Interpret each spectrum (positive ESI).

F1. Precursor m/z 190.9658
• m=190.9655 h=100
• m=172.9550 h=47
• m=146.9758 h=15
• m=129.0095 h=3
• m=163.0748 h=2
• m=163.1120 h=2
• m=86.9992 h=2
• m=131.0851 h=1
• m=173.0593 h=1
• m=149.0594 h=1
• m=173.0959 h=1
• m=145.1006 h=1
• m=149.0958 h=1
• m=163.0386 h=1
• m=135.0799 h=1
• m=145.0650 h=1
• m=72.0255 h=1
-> C7H5Cl2O2+; most likely C7H4Cl2O2 as [M+H]+. No structure assigned. Retention time: 949 s.
Possible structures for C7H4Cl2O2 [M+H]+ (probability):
2,4-Dichlorobenzoic acid, O=C(O)c1ccc(Cl)cc1Cl, p=0.21
2,6-dichlorobenzoic acid, O=C(O)c1c(Cl)cccc1Cl, p=0.10
2,5-dichlorobenzoic acid, O=C(O)c1cc(Cl)ccc1Cl, p=0.09
3,4-dichlorobenzoic acid, O=C(O)c1ccc(Cl)c(Cl)c1, p=0.05
2,3-dichlorobenzoic acid, O=C(O)c1cccc(Cl)c1Cl, p=0.05
other, p=0.50

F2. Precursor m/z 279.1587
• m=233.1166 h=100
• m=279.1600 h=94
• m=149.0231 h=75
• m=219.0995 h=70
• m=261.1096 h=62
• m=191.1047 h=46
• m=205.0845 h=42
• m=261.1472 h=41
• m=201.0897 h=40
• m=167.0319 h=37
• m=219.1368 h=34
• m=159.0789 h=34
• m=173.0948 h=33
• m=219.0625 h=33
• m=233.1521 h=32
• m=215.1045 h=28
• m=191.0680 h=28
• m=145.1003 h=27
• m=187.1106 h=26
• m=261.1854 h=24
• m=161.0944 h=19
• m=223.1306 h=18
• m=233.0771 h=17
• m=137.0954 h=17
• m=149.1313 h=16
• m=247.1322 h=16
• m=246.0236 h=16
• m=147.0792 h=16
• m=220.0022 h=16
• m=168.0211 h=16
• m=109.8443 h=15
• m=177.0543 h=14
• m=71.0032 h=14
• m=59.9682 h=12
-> The ion is C16H23O4+. Retention time: 950 s.

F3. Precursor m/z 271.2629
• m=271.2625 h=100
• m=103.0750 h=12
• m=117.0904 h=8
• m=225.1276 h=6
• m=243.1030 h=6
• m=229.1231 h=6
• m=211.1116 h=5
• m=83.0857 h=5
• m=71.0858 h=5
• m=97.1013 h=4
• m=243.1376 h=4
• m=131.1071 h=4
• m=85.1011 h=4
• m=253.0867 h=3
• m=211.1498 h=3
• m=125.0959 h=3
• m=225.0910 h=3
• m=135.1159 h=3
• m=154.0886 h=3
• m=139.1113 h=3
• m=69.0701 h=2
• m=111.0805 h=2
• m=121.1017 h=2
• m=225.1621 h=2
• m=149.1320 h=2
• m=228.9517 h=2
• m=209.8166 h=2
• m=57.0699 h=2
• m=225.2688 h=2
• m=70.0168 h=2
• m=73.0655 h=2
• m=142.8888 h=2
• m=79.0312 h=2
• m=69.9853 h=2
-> The ion is C17H35O2+. Retention time: 958 s.
Possible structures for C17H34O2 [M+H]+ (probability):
Methyl hexadecanoate, CCCCCCCCCCCCCCCC(=O)OC, p=0.10
Ethyl pentadecanoate, CCCCCCCCCCCCCCC(=O)OCC, p=0.03
other, p=0.87

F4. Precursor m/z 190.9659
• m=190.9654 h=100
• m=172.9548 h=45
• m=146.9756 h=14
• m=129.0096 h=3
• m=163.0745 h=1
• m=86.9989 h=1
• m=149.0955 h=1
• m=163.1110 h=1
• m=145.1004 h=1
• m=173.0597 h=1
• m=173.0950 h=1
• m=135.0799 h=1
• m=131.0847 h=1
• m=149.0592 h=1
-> C7H5Cl2O2+; most likely C7H4Cl2O2 as [M+H]+. No structure assigned. Likely class: Benzene and substituted derivatives. Retention time: 960 s.
Possible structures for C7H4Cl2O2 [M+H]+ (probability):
2,4-Dichlorobenzoic acid, O=C(O)c1ccc(Cl)cc1Cl, p=0.21
2,6-dichlorobenzoic acid, O=C(O)c1c(Cl)cccc1Cl, p=0.10
2,5-dichlorobenzoic acid, O=C(O)c1cc(Cl)ccc1Cl, p=0.09
3,4-dichlorobenzoic acid, O=C(O)c1ccc(Cl)c(Cl)c1, p=0.05
2,3-dichlorobenzoic acid, O=C(O)c1cccc(Cl)c1Cl, p=0.05
other, p=0.50

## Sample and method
MS platform: Q Exactive
Run type: standard
Data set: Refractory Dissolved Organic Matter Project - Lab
